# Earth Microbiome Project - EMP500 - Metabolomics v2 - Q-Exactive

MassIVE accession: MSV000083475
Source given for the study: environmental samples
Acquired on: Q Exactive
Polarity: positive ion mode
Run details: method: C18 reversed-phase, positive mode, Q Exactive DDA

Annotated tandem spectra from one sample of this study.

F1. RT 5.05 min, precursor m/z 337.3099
	mz 57.0703 intensity 0.703 C4H9+
	mz 67.0546 intensity 0.407 C5H7+
	mz 69.0702 intensity 0.450 C5H9+
	mz 81.0702 intensity 1.000 C6H9+
	mz 93.0699 intensity 0.533 C7H9+
	mz 95.0855 intensity 0.954 C7H11+
	mz 127.1119 intensity 0.420 C8H15O+
	mz 135.1168 intensity 0.529 C10H15+
	mz 319.3000 intensity 0.432 C22H39O+
	mz 337.3102 intensity 0.410 C22H41O2+ (precursor)
Annotation: Composition C22H41O2+; not identified further.

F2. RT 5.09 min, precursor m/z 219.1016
	mz 107.0854 intensity 0.068 C8H11+
	mz 135.1167 intensity 0.055 C10H15+
	mz 145.0646 intensity 0.258 C10H9O+
	mz 159.0807 intensity 0.160 C11H11O+
	mz 173.0595 intensity 0.101 C11H9O2+
	mz 188.0831 intensity 1.000 C12H12O2+•
	mz 189.0549 intensity 0.193 C11H9O3+
	mz 189.0910 intensity 0.086 C12H13O2+
	mz 204.0780 intensity 0.667 C12H12O3+•
	mz 219.1018 intensity 0.682 C13H15O3+ (precursor)
Annotation: Composition C13H15O3+; not identified further. Class: Naphthalenes.

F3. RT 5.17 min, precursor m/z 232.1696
	mz 66.9061 intensity 0.014
	mz 86.0600 intensity 0.085 C4H8NO+
	mz 91.0541 intensity 0.021 C7H7+
	mz 98.0600 intensity 0.175 C5H8NO+
	mz 100.0757 intensity 0.027 C5H10NO+
	mz 119.0855 intensity 0.327 C9H11+
	mz 126.0913 intensity 0.131 C7H12NO+
	mz 171.2102 intensity 0.013
	mz 195.0300 intensity 0.017
	mz 232.1695 intensity 1.000 C15H22NO+ (precursor)
Annotation: Likely formula C15H21NO ([M+H]+, ion C15H22NO+). Class: Benzene and substituted derivatives.

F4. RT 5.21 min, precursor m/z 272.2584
	mz 57.0704 intensity 0.027
	mz 58.0654 intensity 0.030
	mz 86.0600 intensity 0.053 C4H8NO+
	mz 100.0757 intensity 0.165 C5H10NO+
	mz 104.9741 intensity 0.023
	mz 115.0320 intensity 0.019
	mz 254.2477 intensity 1.000 C16H32NO+
	mz 272.2585 intensity 0.439 C16H34NO2+ (precursor)
Annotation: Likely formula C16H33NO2 ([M+H]+, ion C16H34NO2+).
Possible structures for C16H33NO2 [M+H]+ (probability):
  CCCCCCCCCCCCN1CCOC(O)C1 (in silico): 0.11
  none of these: 0.89

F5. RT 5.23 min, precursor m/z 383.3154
	mz 57.0704 intensity 0.534 C4H9+
	mz 67.0545 intensity 0.387 C5H7+
	mz 81.0700 intensity 0.770 C6H9+
	mz 95.0855 intensity 0.657 C7H11+
	mz 107.0854 intensity 0.305 C8H11+
	mz 109.1012 intensity 0.318 C8H13+
	mz 121.1012 intensity 0.437 C9H13+
	mz 135.1167 intensity 0.334 C10H15+
	mz 347.2947 intensity 0.798 C23H39O2+
	mz 365.3050 intensity 1.000 C23H41O3+
Annotation: Level 3: related to FA 22:1, with +CO2 (+43.9898 Da). (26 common, 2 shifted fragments) Formula C23H42O4, [M+H]+. Treat the relationship as a lead only.

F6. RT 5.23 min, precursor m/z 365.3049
	mz 57.0704 intensity 0.655 C4H9+
	mz 67.0546 intensity 0.544 C5H7+
	mz 81.0700 intensity 0.826 C6H9+
	mz 93.0699 intensity 0.508 C7H9+
	mz 95.0855 intensity 0.895 C7H11+
	mz 107.0856 intensity 0.436 C8H11+
	mz 121.1012 intensity 0.579 C9H13+
	mz 135.1167 intensity 0.569 C10H15+
	mz 347.2952 intensity 1.000 C23H39O2+
	mz 365.3060 intensity 0.664 C23H41O3+ (precursor)
Annotation: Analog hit: 8-hydroxy-8-(3-octyloxiran-2-yl)octanoic acid | CCCCCCCCC1OC1C(O)CCCCCCC(=O)O | [M+H-H2O]+ | delta +68.0626 | +C5H8. (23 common, 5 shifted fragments) Ion formula C23H41O3+. Treat the relationship as a lead only. Possibly an in-source product of F5.

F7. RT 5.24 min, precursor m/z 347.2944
	mz 57.0703 intensity 0.196 C4H9+
	mz 67.0546 intensity 0.253 C5H7+
	mz 79.0544 intensity 0.206 C6H7+
	mz 81.0700 intensity 0.368 C6H9+
	mz 93.0700 intensity 0.350 C7H9+
	mz 95.0854 intensity 0.331 C7H11+
	mz 107.0854 intensity 0.316 C8H11+
	mz 121.1009 intensity 0.354 C9H13+
	mz 135.1168 intensity 0.268 C10H15+
	mz 347.2940 intensity 1.000 C23H39O2+ (precursor)
Annotation: Composition C23H39O2+; not identified further.

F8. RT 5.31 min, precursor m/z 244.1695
	mz 62.0603 intensity 0.027
	mz 70.0653 intensity 0.075 C4H8N+
	mz 86.0600 intensity 0.057 C4H8NO+
	mz 98.0601 intensity 0.909 C5H8NO+
	mz 117.0698 intensity 0.049 C9H9+
	mz 126.0912 intensity 0.052 C7H12NO+
	mz 131.0854 intensity 0.097 C10H11+
	mz 138.0913 intensity 0.198 C8H12NO+
	mz 159.1172 intensity 0.140 C12H15+
	mz 244.1696 intensity 1.000 C16H22NO+ (precursor)
Annotation: Ion formula probably C16H22NO+.

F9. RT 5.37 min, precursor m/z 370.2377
	mz 146.0582 intensity 0.031
	mz 163.0640 intensity 0.032
	mz 177.0787 intensity 0.039
	mz 178.0862 intensity 0.362 C10H12NO2+
	mz 192.1017 intensity 0.835 C11H14NO2+
	mz 205.9002 intensity 0.030
	mz 233.8033 intensity 0.030
	mz 249.1152 intensity 0.029
	mz 338.2115 intensity 1.000 C22H28NO2+
	mz 370.2391 intensity 0.194 C23H32NO3+ (precursor)
Annotation: Likely formula C23H31NO3 ([M+H]+, ion C23H32NO3+).
Possible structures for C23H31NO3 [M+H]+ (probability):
  COc1c(C)[nH]c2c(c1=O)C(CCCCCc1ccccc1)CCC2OC: 0.19
  COc1c(C)n(OC)c2c(c1=O)C(CCCCCc1ccccc1)CCC2: 0.06
  none of these: 0.75

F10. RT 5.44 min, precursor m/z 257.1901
	mz 99.0807 intensity 0.101 C6H11O+
	mz 140.0682 intensity 0.063
	mz 157.1015 intensity 0.123 C12H13+
	mz 173.1322 intensity 0.218 C13H17+
	mz 183.1170 intensity 0.076 C14H15+
	mz 187.1116 intensity 0.146 C13H15O+
	mz 199.1479 intensity 0.247 C15H19+
	mz 201.1269 intensity 0.084 C14H17O+
	mz 239.1796 intensity 0.128 C18H23+
	mz 257.1903 intensity 1.000 C18H25O+ (precursor)
Annotation: Composition C18H25O+; not identified further.

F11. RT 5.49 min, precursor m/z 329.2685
	mz 69.0702 intensity 0.365 C5H9+
	mz 81.0700 intensity 0.598 C6H9+
	mz 83.0857 intensity 0.436 C6H11+
	mz 95.0854 intensity 0.395 C7H11+
	mz 97.1011 intensity 0.401 C7H13+
	mz 121.1011 intensity 1.000 C9H13+
	mz 135.1170 intensity 0.724 C10H15+
	mz 149.1322 intensity 0.332 C11H17+
	mz 219.2109 intensity 0.796 C16H27+
	mz 237.2212 intensity 0.469 C16H29O+
Annotation: Likely formula C19H36O4 ([M+H]+, ion C19H37O4+). Class: Glycerolipids.

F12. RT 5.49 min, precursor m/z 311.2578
	mz 55.0547 intensity 0.335 C4H7+
	mz 67.0547 intensity 0.272 C5H7+
	mz 69.0702 intensity 0.646 C5H9+
	mz 81.0699 intensity 0.464 C6H9+
	mz 83.0857 intensity 0.519 C6H11+
	mz 95.0856 intensity 0.462 C7H11+
	mz 97.1012 intensity 0.374 C7H13+
	mz 121.1012 intensity 0.306 C9H13+
	mz 135.1166 intensity 0.264 C10H15+
	mz 311.2581 intensity 1.000 C19H35O3+ (precursor)
Annotation: Composition C19H35O3+; not identified further. Class: Glycerolipids.

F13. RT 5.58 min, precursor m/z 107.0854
	mz 56.9652 intensity 0.034
	mz 65.0389 intensity 0.063 C5H5+
	mz 67.0546 intensity 0.018
	mz 79.0545 intensity 0.137 C6H7+
	mz 91.0542 intensity 0.980 C7H7+
	mz 92.0621 intensity 0.011
	mz 95.0495 intensity 0.013
	mz 97.0071 intensity 0.011
	mz 105.0699 intensity 0.420
	mz 107.0855 intensity 1.000 C8H11+ (precursor)
Annotation: Composition C8H11+; not identified further.

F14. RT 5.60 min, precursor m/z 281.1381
	mz 57.0340 intensity 0.160 C3H5O+
	mz 61.0289 intensity 0.121 C2H5O2+
	mz 69.0338 intensity 0.367 C4H5O+
	mz 83.0492 intensity 0.141 C5H7O+
	mz 85.0285 intensity 0.143 C4H5O2+
	mz 91.0391 intensity 0.117 C3H7O3+
	mz 107.0855 intensity 0.585 C8H11+
	mz 111.0440 intensity 0.099 C6H7O2+
	mz 129.0546 intensity 0.124 C6H9O3+
	mz 135.0803 intensity 1.000 C9H11O+
Annotation: Composition C15H21O5+; not identified further.
Possible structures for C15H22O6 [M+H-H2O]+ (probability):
  Cc1ccc(C2OC(CO)C(O)C(C(O)CO)O2)cc1C: 0.27
  Cc1ccc(C2OCC(O)C(C(O)C(O)CO)O2)cc1C: 0.09
  Cc1ccc(C2OCC(O)C(C(O)C(O)CO)O2)c(C)c1: 0.07
  none of these: 0.57

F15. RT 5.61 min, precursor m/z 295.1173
	mz 67.0545 intensity 0.041 C5H7+
	mz 81.0700 intensity 0.050 C6H9+
	mz 95.0856 intensity 0.054 C7H11+
	mz 97.0285 intensity 0.110 C5H5O2+
	mz 107.0853 intensity 0.051 C8H11+
	mz 125.0960 intensity 0.048 C8H13O+
	mz 133.0648 intensity 1.000 C9H9O+
	mz 151.0751 intensity 0.041 C9H11O2+
	mz 165.1270 intensity 0.044 C11H17O+
	mz 277.2166 intensity 0.092
Annotation: Composition C15H19O6+; not identified further.

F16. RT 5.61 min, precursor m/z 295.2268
	mz 69.0338 intensity 0.041 C4H5O+
	mz 81.0702 intensity 0.050 C6H9+
	mz 95.0858 intensity 0.052 C7H11+
	mz 97.0284 intensity 0.104 C5H5O2+
	mz 107.0857 intensity 0.040 C8H11+
	mz 125.0960 intensity 0.087 C8H13O+
	mz 133.0648 intensity 1.000 C9H9O+
	mz 165.1277 intensity 0.046 C11H17O+
	mz 277.2164 intensity 0.110 C18H29O2+
	mz 295.2264 intensity 0.136 C18H31O3+ (precursor)
Annotation: Composition C18H31O3+; not identified further.

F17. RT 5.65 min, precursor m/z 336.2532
	mz 163.0626 intensity 0.040
	mz 164.0705 intensity 0.012
	mz 177.0783 intensity 0.042
	mz 178.0862 intensity 0.603 C10H12NO2+
	mz 179.0938 intensity 0.019
	mz 192.1018 intensity 1.000 C11H14NO2+
	mz 206.1173 intensity 0.011
	mz 304.2270 intensity 0.789 C19H30NO2+
	mz 336.2534 intensity 0.239 C20H34NO3+ (precursor)
Annotation: Likely formula C20H33NO3 ([M+H]+, ion C20H34NO3+).
Possible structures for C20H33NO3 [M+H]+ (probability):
  CCCCCCCCC1CCC(OC)c2[nH]c(C)c(OC)c(=O)c21: 0.19
  CCCCCCCCC1CCCc2c1c(=O)c(OC)c(C)n2OC: 0.09
  none of these: 0.72

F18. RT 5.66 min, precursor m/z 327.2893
	mz 57.0340 intensity 0.161 C3H5O+
	mz 57.0703 intensity 0.515 C4H9+
	mz 71.0858 intensity 0.343 C5H11+
	mz 81.0702 intensity 0.249 C6H9+
	mz 83.0856 intensity 0.187 C6H11+
	mz 85.1014 intensity 0.225 C6H13+
	mz 95.0856 intensity 0.310 C7H11+
	mz 97.1013 intensity 0.184 C7H13+
	mz 109.1010 intensity 0.148 C8H13+
	mz 327.2889 intensity 1.000 C20H39O3+ (precursor)
Annotation: Composition C20H39O3+; not identified further.

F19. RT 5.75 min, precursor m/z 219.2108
	mz 67.0545 intensity 0.235 C5H7+
	mz 79.0544 intensity 0.227 C6H7+
	mz 81.0701 intensity 0.344 C6H9+
	mz 93.0700 intensity 0.375 C7H9+
	mz 95.0855 intensity 0.265 C7H11+
	mz 107.0854 intensity 0.383 C8H11+
	mz 121.1011 intensity 1.000 C9H13+
	mz 135.1167 intensity 0.616 C10H15+
	mz 149.1327 intensity 0.230 C11H17+
	mz 219.2107 intensity 0.835 C16H27+ (precursor)
Annotation: Composition C16H27+; not identified further.

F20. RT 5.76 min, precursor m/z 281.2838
	mz 57.0704 intensity 0.237 C4H9+
	mz 67.0546 intensity 0.405 C5H7+
	mz 69.0702 intensity 0.395 C5H9+
	mz 81.0700 intensity 0.655 C6H9+
	mz 83.0857 intensity 0.387 C6H11+
	mz 95.0855 intensity 1.000 C7H11+
	mz 97.1012 intensity 0.417 C7H13+
	mz 109.1012 intensity 0.512 C8H13+
	mz 123.1169 intensity 0.254 C9H15+
	mz 281.2841 intensity 0.281 C19H37O+ (precursor)
Annotation: Composition C19H37O+; not identified further.

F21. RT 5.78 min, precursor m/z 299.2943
	mz 55.0547 intensity 0.158 C4H7+
	mz 57.0703 intensity 0.212 C4H9+
	mz 67.0546 intensity 0.302 C5H7+
	mz 69.0702 intensity 0.380 C5H9+
	mz 81.0699 intensity 0.617 C6H9+
	mz 83.0856 intensity 0.296 C6H11+
	mz 95.0855 intensity 1.000 C7H11+
	mz 97.1013 intensity 0.378 C7H13+
	mz 109.1012 intensity 0.442 C8H13+
	mz 123.1168 intensity 0.192 C9H15+
Annotation: Likely formula C19H38O2 ([M+H]+, ion C19H39O2+).
Possible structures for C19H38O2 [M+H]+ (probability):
  nonadec-10-ene-1,2-diol, CCCCCCCCC=CCCCCCCCC(O)CO: 0.07
  10-hydroxynonadecan-2-one, CCCCCCCCCC(O)CCCCCCCC(C)=O: 0.05
  none of these: 0.88

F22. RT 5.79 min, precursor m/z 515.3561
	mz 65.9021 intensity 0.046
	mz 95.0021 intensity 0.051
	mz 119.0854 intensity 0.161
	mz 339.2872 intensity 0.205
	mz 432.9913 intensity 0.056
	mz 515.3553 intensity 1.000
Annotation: Unassigned.

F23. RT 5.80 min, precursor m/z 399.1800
	mz 64.9777 intensity 0.141
	mz 119.0853 intensity 0.115 C9H11+
	mz 189.0151 intensity 0.138
	mz 262.9217 intensity 0.106
	mz 311.0912 intensity 0.371 C18H15O5+
	mz 334.1175 intensity 0.134
	mz 340.1675 intensity 0.124 C21H24O4+•
	mz 363.1595 intensity 1.000 C23H23O4+
	mz 381.1696 intensity 0.242 C23H25O5+
	mz 399.1786 intensity 0.171 C23H27O6+ (precursor)
Annotation: Ion formula probably C23H27O6+.

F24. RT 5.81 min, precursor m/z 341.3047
	mz 57.0703 intensity 0.396 C4H9+
	mz 69.0703 intensity 0.155 C5H9+
	mz 71.0859 intensity 0.322 C5H11+
	mz 81.0700 intensity 0.192 C6H9+
	mz 83.0855 intensity 0.149 C6H11+
	mz 85.1013 intensity 0.189 C6H13+
	mz 95.0855 intensity 0.323 C7H11+
	mz 97.1011 intensity 0.159 C7H13+
	mz 109.1012 intensity 0.181 C8H13+
	mz 341.3044 intensity 1.000 C21H41O3+ (precursor)
Annotation: Composition C21H41O3+; not identified further. Class: Glycerolipids.

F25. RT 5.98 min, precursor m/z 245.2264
	mz 91.0543 intensity 0.165 C7H7+
	mz 95.0854 intensity 0.214 C7H11+
	mz 105.0700 intensity 0.179 C8H9+
	mz 119.0856 intensity 0.224 C9H11+
	mz 121.1014 intensity 0.175 C9H13+
	mz 133.1010 intensity 0.325 C10H13+
	mz 147.1167 intensity 0.252 C11H15+
	mz 161.1325 intensity 0.263 C12H17+
	mz 175.1478 intensity 0.176 C13H19+
	mz 245.2263 intensity 1.000 C18H29+ (precursor)
Annotation: Composition C18H29+; not identified further.

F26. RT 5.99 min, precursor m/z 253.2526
	mz 57.0704 intensity 0.822 C4H9+
	mz 67.0545 intensity 0.282 C5H7+
	mz 71.0858 intensity 1.000 C5H11+
	mz 81.0700 intensity 0.841 C6H9+
	mz 95.0855 intensity 0.750 C7H11+
	mz 109.1011 intensity 0.330 C8H13+
	mz 123.1168 intensity 0.337 C9H15+
	mz 141.1273 intensity 0.374 C9H17O+
	mz 155.1428 intensity 0.272 C10H19O+
	mz 253.2523 intensity 0.342 C17H33O+ (precursor)
Annotation: Composition C17H33O+; not identified further. Class: Fatty Acyls.

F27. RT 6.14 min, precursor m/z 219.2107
	mz 67.0546 intensity 0.222 C5H7+
	mz 79.0542 intensity 0.228 C6H7+
	mz 81.0699 intensity 0.283 C6H9+
	mz 93.0698 intensity 0.371 C7H9+
	mz 95.0854 intensity 0.286 C7H11+
	mz 107.0855 intensity 0.377 C8H11+
	mz 121.1011 intensity 0.915 C9H13+
	mz 135.1166 intensity 0.654 C10H15+
	mz 149.1323 intensity 0.308 C11H17+
	mz 219.2106 intensity 1.000 C16H27+ (precursor)
Annotation: Composition C16H27+; not identified further.

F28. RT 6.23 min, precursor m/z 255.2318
	mz 57.0704 intensity 0.832 C4H9+
	mz 69.0702 intensity 0.853 C5H9+
	mz 71.0858 intensity 0.609 C5H11+
	mz 81.0700 intensity 0.655 C6H9+
	mz 83.0856 intensity 1.000 C6H11+
	mz 95.0854 intensity 0.553 C7H11+
	mz 97.1012 intensity 0.720 C7H13+
	mz 121.1012 intensity 0.505 C9H13+
	mz 135.1169 intensity 0.627 C10H15+
	mz 219.2106 intensity 0.574 C16H27+
Annotation: Composition C16H31O2+; not identified further.

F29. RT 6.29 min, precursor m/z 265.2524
	mz 69.0702 intensity 0.587 C5H9+
	mz 81.0700 intensity 0.585 C6H9+
	mz 83.0856 intensity 0.595 C6H11+
	mz 95.0855 intensity 0.663 C7H11+
	mz 97.1011 intensity 0.457 C7H13+
	mz 109.1012 intensity 0.390 C8H13+
	mz 121.1011 intensity 0.785 C9H13+
	mz 135.1167 intensity 0.666 C10H15+
	mz 247.2419 intensity 0.552 C18H31+
	mz 265.2524 intensity 1.000 C18H33O+ (precursor)
Annotation: Composition C18H33O+; not identified further. Class: Fatty Acyls.

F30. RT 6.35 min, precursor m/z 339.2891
	mz 67.0545 intensity 0.166 C5H7+
	mz 69.0702 intensity 0.349 C5H9+
	mz 81.0699 intensity 0.224 C6H9+
	mz 83.0856 intensity 0.328 C6H11+
	mz 95.0854 intensity 0.313 C7H11+
	mz 97.1010 intensity 0.234 C7H13+
	mz 109.1010 intensity 0.208 C8H13+
	mz 121.1011 intensity 0.212 C9H13+
	mz 135.1169 intensity 0.176 C10H15+
	mz 339.2887 intensity 1.000 C21H39O3+ (precursor)
Annotation: Composition C21H39O3+; not identified further. Class: Glycerolipids.
